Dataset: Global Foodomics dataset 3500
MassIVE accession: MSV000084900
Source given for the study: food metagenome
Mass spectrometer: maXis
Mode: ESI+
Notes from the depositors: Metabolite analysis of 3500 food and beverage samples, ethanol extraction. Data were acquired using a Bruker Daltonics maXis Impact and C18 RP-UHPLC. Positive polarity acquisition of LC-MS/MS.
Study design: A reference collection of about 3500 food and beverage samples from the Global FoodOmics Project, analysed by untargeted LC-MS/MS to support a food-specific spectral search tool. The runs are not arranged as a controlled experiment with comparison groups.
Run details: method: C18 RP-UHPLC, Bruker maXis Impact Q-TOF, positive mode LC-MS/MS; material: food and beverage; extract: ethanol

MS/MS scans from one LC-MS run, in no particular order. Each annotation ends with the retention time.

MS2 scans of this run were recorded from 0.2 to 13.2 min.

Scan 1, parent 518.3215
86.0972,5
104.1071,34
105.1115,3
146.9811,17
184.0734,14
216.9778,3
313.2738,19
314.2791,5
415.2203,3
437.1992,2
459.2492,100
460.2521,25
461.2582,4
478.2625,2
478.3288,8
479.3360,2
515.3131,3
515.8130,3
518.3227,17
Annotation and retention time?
Tentative: LPC 16:0 (C24H50NO7P, [M+Na]+). (lysophosphatidylcholine). Retention time: 420 s.
Peaks: 86.0972 = C5H12N+; 104.1071 = C5H14NO+; 146.9811 = C2H5NaO4P+; 313.2738 = C19H37O3+; 415.2203 = C19H37NaO6P+; 459.2492 = C21H41NaO7P+ (C3H9N lost)

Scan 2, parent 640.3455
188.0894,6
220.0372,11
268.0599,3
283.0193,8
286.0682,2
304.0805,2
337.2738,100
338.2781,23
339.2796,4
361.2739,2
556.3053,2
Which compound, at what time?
The ion is C29H55NO12P+. Class: Glycerophospholipids. Confidence 1.00. Retention time: 391 s.
Peaks: 220.0372 = C7H11NO5P+; 283.0193 = C8H12O9P+; 337.2738 = C21H37O3+

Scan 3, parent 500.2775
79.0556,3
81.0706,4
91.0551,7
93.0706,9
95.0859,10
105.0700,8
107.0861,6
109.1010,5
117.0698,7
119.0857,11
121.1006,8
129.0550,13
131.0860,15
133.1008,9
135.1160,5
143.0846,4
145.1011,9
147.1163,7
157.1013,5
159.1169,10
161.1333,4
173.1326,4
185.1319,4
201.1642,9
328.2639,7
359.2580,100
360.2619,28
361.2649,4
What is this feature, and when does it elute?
Level 3: LPE 20:5 | C25H42NO7P | [M+H]+. Retention time: 384 s.
Peaks: 91.0551 = C7H7+; 93.0706 = C7H9+; 95.0859 = C7H11+; 105.0700 = C8H9+; 107.0861 = C8H11+; 109.1010 = C8H13+; 117.0698 = C9H9+; 119.0857 = C9H11+; 121.1006 = C9H13+; 129.0550 = C6H9O3+; 131.0860 = C10H11+; 133.1008 = C10H13+; 135.1160 = C10H15+; 143.0846 = C11H11+; 145.1011 = C11H13+; 147.1163 = C11H15+; 157.1013 = C12H13+; 159.1169 = C12H15+; 173.1326 = C13H17+; 185.1319 = C14H17+; 201.1642 = C15H21+; 328.2639 = C22H34NO+; 359.2580 = C23H35O3+

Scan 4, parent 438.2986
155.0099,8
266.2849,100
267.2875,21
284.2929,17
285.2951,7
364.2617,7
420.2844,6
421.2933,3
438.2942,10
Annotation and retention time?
Tentative: LPE O-16:1 (C21H44NO6P, [M+H]+). Class: ether lysophosphatidylethanolamine. Retention time: 430 s.
Peaks: 155.0099 = C3H8O5P+; 266.2849 = C18H36N+; 284.2929 = C18H38NO+; 364.2617 = C18H39NO4P+ (C3H6O2 lost); 420.2844 = C21H43NO5P+ (H2O lost); 438.2942 = precursor

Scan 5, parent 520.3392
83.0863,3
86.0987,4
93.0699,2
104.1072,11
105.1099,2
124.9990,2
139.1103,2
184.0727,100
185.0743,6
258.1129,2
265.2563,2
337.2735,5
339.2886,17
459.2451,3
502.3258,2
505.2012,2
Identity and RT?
LPC 18:2, C26H50NO7P, [M+H]+; lysophosphatidylcholine by its class-specific fragments. Retention time: 416 s.
Peaks: 104.1072 = C5H14NO+; 184.0727 = C5H15NO4P+; 337.2735 = C21H37O3+; 339.2886 = C21H39O3+

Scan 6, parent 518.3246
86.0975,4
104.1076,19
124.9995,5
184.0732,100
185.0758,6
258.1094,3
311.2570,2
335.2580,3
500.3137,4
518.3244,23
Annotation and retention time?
Lipid: LPC 18:3 (C26H48NO7P, [M+H]+). Retention time: 390 s.
Peaks: 104.1076 = C5H14NO+; 124.9995 = C2H6O4P+; 184.0732 = C5H15NO4P+; 500.3137 = C26H47NO6P+ (H2O lost); 518.3244 = precursor

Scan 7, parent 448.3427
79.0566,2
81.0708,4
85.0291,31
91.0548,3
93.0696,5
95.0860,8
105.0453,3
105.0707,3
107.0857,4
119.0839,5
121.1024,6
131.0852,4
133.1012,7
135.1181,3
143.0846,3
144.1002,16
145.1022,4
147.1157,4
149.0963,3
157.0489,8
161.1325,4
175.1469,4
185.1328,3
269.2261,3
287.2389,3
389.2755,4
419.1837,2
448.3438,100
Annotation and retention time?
The ion is C27H46NO4+. Class: Fatty Acyls. Confidence 1.00. Retention time: 428 s.
Peaks: 81.0708 = C6H9+; 85.0291 = C4H5O2+; 91.0548 = C7H7+; 93.0696 = C7H9+; 95.0860 = C7H11+; 105.0707 = C8H9+; 107.0857 = C8H11+; 121.1024 = C9H13+; 131.0852 = C10H11+; 133.1012 = C10H13+; 135.1181 = C10H15+; 143.0846 = C11H11+; 147.1157 = C11H15+; 149.0963 = C10H13O+; 157.0489 = C7H9O4+; 161.1325 = C12H17+; 175.1469 = C13H19+; 185.1328 = C14H17+; 269.2261 = C20H29+; 287.2389 = C20H31O+; 448.3438 = precursor

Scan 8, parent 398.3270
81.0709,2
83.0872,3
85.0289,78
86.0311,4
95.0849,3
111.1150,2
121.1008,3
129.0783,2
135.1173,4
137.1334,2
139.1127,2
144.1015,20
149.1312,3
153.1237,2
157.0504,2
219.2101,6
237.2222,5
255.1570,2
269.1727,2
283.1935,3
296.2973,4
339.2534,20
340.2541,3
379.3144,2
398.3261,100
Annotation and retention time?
CAR 16:1, C23H43NO4, [M+H]+; acylcarnitine by its class-specific fragments. Retention time: 416 s.
Peaks: 85.0289 = C4H5O2+; 95.0849 = C7H11+; 121.1008 = C9H13+; 135.1173 = C10H15+; 144.1015 = C7H14NO2+; 219.2101 = C16H27+; 237.2222 = C16H29O+; 296.2973 = C19H38NO+; 339.2534 = C20H35O4+ (C3H9N lost); 398.3261 = precursor

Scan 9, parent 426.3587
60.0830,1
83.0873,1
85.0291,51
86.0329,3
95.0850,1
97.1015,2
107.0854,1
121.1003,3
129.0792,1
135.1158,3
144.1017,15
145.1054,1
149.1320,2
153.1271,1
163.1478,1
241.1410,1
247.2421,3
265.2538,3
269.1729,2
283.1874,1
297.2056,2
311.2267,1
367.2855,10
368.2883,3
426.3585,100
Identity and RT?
CAR 18:1, C25H47NO4, [M+H]+; acylcarnitine by its class-specific fragments. Retention time: 450 s.
Peaks: 85.0291 = C4H5O2+; 121.1003 = C9H13+; 135.1158 = C10H15+; 144.1017 = C7H14NO2+; 247.2421 = C18H31+; 265.2538 = C18H33O+; 269.1729 = C15H25O4+; 367.2855 = C22H39O4+ (C3H9N lost); 426.3585 = precursor

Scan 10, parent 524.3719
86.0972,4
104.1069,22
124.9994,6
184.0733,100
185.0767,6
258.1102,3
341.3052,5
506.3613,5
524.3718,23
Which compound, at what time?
LPC 18:0, C26H54NO7P, [M+H]+; lysophosphatidylcholine by its class-specific fragments. Retention time: 459 s.
Peaks: 104.1069 = C5H14NO+; 124.9994 = C2H6O4P+; 184.0733 = C5H15NO4P+; 341.3052 = C21H41O3+; 506.3613 = C26H53NO6P+ (H2O lost); 524.3718 = precursor

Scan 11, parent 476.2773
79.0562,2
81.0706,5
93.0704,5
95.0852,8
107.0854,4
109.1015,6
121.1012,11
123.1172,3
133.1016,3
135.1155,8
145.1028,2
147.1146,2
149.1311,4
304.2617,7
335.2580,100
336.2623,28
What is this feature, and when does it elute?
lysophosphatidylethanolamine; LPE 18:3; C23H42NO7P; [M+H]+. Retention time: 383 s.
Peaks: 81.0706 = C6H9+; 93.0704 = C7H9+; 95.0852 = C7H11+; 109.1015 = C8H13+; 121.1012 = C9H13+; 304.2617 = C20H34NO+; 335.2580 = C21H35O3+

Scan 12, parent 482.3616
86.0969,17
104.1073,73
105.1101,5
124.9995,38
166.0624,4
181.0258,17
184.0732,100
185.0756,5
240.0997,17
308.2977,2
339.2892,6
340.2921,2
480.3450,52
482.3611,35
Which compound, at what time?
Tentative: LPC O-16:0 (C24H52NO6P, [M+H]+). Belongs to ether lysophosphatidylcholine. Retention time: 431 s.
Peaks: 86.0969 = C5H12N+; 104.1073 = C5H14NO+; 124.9995 = C2H6O4P+; 166.0624 = C5H13NO3P+; 184.0732 = C5H15NO4P+; 482.3611 = precursor

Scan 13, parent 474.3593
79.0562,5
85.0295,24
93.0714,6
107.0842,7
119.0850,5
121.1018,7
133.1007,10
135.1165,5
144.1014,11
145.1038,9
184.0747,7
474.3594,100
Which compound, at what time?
The ion is C29H48NO4+. Class: Fatty Acyls. Confidence 0.98. Retention time: 436 s.
Peaks: 85.0295 = C4H5O2+; 107.0842 = C8H11+; 119.0850 = C9H11+; 121.1018 = C9H13+; 133.1007 = C10H13+; 135.1165 = C10H15+; 144.1014 = C7H14NO2+; 184.0747 = C12H10NO+; 474.3594 = precursor

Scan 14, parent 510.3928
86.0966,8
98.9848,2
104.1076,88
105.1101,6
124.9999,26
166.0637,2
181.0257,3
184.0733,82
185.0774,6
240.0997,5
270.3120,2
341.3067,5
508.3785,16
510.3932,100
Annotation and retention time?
LPC O-18:0, C26H56NO6P, [M+H]+ (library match). Class: ether lysophosphatidylcholine. Retention time: 469 s.
Peaks: 104.1076 = C5H14NO+; 124.9999 = C2H6O4P+; 181.0257 = C5H10O5P+; 184.0733 = C5H15NO4P+; 240.0997 = C8H19NO5P+; 510.3932 = precursor

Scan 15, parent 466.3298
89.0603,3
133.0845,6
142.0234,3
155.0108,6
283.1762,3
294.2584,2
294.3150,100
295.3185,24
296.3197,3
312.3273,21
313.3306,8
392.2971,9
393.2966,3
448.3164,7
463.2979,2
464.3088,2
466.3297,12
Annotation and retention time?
C23H49NO6P+; most likely C23H48NO6P as [M+H]+. No structure assigned. Class: Glycerophospholipids. Confidence 0.98. Retention time: 466 s.
Chance of each structure for C23H48NO6P [M+H]+: CCCCCCCCC=CCCCCCCCCNCCOP(=O)(O)OCC(O)CO (in silico): 0.09; other: 0.91
Peaks: 155.0108 = C3H8O5P+; 294.3150 = C20H40N+; 312.3273 = C20H42NO+; 448.3164 = C23H47NO5P+ (H2O lost); 466.3297 = precursor

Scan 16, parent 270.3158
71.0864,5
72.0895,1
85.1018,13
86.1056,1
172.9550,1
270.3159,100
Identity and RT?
The ion is C18H40N+. Class: Organonitrogen compounds. Confidence 1.00. Retention time: 468 s.
Peaks: 71.0864 = C5H11+; 85.1018 = C6H13+; 270.3159 = precursor

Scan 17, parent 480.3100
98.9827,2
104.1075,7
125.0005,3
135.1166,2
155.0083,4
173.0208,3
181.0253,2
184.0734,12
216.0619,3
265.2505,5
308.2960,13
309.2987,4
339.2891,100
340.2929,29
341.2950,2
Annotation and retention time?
The ion is C23H47NO7P+. Class: Glycerophospholipids. Confidence 1.00. Retention time: 427 s.
Peaks: 104.1075 = C5H14NO+; 184.0734 = C5H15NO4P+; 265.2505 = C18H33O+; 308.2960 = C20H38NO+; 339.2891 = C21H39O3+

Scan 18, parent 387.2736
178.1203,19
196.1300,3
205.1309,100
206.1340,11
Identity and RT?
The ion is C20H36N4NaO2+. Confidence 0.98. Retention time: 247 s.
Peaks: 178.1203 = C9H17NNaO+; 205.1309 = C10H18N2NaO+

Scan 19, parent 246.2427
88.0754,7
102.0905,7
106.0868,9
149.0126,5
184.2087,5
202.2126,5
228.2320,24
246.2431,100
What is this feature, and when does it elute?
The ion is C14H32NO2+. Confidence 1.00. Retention time: 302 s.
Peaks: 228.2320 = C14H30NO+ (H2O lost); 246.2431 = precursor

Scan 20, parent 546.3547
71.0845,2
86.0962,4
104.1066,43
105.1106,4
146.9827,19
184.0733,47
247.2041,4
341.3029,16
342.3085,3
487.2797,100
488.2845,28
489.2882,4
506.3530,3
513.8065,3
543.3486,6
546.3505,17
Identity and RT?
Tentative: LPC 18:0 (C26H54NO7P, [M+Na]+). Compound class: lysophosphatidylcholine. Retention time: 459 s.
Peaks: 104.1066 = C5H14NO+; 146.9827 = C2H5NaO4P+; 341.3029 = C21H41O3+; 487.2797 = C23H45NaO7P+ (C3H9N lost); 546.3505 = precursor

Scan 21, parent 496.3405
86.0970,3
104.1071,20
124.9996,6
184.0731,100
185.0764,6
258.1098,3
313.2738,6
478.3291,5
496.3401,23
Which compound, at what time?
Fragments are those of a lysophosphatidylcholine. Mass fits LPC 16:0, C24H50NO7P, as [M+H]+. Retention time: 419 s.
Peaks: 104.1071 = C5H14NO+; 124.9996 = C2H6O4P+; 184.0731 = C5H15NO4P+; 313.2738 = C19H37O3+; 478.3291 = C24H49NO6P+ (H2O lost); 496.3401 = precursor

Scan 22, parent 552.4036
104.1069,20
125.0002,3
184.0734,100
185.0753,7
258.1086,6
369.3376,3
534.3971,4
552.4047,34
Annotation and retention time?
lysophosphatidylcholine; LPC 20:0; C28H58NO7P; [M+H]+. Retention time: 469 s.
Peaks: 104.1069 = C5H14NO+; 184.0734 = C5H15NO4P+; 258.1086 = C8H21NO6P+; 552.4047 = precursor
